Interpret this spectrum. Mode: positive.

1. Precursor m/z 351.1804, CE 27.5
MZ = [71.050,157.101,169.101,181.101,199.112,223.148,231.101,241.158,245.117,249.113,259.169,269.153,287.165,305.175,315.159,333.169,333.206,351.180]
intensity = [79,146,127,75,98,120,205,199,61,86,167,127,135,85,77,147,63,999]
assignment = ["C4H7O+","C12H13+","C13H13+","C14H13+","C14H15O+","C17H19+","C14H15O3+","C17H21O+","C15H17O3+","C14H17O4+","C17H23O2+ loss of C2H4O4","C18H21O2+ loss of CH6O4","C18H23O3+ loss of CH2O2 + H2O","C18H25O4+ loss of CH2O2","C19H23O4+ loss of 2 H2O","C19H25O5+ loss of H2O","","C19H27O6+ precursor"]
Ion C19H27O6+, likely [M+H]+ of C19H26O6; structure open. Confidence 0.84.

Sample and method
Study organism: Taxus wallichiana var. chinensis
MS platform: Q Exactive
Study: Reference metabolome of Taxus wallichiana var. chinensis, several tissues, redundant spectra removed
